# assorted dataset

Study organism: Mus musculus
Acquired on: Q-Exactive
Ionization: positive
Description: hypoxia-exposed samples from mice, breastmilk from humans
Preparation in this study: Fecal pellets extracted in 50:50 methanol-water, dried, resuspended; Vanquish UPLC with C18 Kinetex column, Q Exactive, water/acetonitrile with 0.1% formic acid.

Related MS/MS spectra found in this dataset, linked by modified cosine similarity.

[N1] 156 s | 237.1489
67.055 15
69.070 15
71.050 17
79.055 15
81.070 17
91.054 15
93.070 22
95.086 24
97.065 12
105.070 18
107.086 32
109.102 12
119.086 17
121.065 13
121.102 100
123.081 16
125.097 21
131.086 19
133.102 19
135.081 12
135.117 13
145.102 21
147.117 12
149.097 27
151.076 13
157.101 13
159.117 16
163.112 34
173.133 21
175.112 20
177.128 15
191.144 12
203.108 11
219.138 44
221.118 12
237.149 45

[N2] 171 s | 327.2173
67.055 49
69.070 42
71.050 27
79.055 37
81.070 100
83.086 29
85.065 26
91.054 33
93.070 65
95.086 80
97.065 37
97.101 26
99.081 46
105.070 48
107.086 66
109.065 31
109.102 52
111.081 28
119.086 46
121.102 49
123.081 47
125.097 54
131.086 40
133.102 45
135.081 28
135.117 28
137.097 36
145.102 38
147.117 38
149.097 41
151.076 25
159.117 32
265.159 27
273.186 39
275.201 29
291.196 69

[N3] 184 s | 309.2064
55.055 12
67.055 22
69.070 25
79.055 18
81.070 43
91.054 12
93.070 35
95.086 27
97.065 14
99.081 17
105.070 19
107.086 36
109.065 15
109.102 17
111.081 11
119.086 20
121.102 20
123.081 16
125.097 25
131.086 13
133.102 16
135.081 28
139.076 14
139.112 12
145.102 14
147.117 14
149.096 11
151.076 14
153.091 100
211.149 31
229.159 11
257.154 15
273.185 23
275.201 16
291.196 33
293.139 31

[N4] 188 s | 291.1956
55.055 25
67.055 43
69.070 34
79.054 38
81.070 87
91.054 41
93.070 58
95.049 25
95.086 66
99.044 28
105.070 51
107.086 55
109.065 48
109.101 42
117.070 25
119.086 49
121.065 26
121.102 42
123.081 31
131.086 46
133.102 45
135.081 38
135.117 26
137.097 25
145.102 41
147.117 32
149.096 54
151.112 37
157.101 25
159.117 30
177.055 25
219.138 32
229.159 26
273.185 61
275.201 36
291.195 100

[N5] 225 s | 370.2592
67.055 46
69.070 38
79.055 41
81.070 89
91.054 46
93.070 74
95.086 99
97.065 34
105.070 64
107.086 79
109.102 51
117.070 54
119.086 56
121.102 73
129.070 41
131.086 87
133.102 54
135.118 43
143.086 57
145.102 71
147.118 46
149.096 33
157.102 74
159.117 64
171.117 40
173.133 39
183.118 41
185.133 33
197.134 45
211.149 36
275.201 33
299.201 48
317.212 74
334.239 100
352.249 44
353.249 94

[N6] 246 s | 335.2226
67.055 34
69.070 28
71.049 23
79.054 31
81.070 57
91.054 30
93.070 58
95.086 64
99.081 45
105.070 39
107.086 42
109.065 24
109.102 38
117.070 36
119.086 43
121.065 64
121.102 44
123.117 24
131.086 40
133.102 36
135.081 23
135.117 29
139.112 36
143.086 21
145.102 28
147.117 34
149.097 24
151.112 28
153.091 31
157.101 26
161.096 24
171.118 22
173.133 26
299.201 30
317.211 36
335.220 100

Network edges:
N4 to N6: +44.027, +C2H4O
N6 to N5: +35.037, +H5NO
N4 to N2: +36.022, +H4O2
N4 to N3: +18.011, +H2O
N1 to N4: +54.047, +C4H6

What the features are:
N6: C20H30O4, [M+H]+: 7-hydroxy-1,4a-dimethyl-9-oxo-7-propan-2-yl-2,3,4,4b,5,6,10,10a-octahydrophenanthrene-1-carboxylic acid or an isomer (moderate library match). CC(C)C1(O)C=C2C(=O)CC3C(C)(C(=O)O)CCCC3(C)C2CC1
N4: Assigned ions: 273.185 C18H25O2+, 95.086 C7H11+, 93.070 C7H9+, 81.070 C6H9+. Composition C18H27O3+; not identified further. (p = 1.00)
N5: Composition C20H36NO5+; not identified further.
N2: Composition C18H31O5+; not identified further.
N3: Composition C18H29O4+; not identified further.
N1: Peaks explained: 219.138 C14H19O2+, 163.112 C11H15O+, 149.097 C10H13O+, 107.086 C8H11+. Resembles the [M+H-H2O]+ spectrum of Walleminone (C=C1CC(O)C(O)C(C)C(=O)CC2C1CC2(C)C, m/z 235.1693); the precursor differs by +O -CH2. That gives C14H21O3+. The link is tentative.
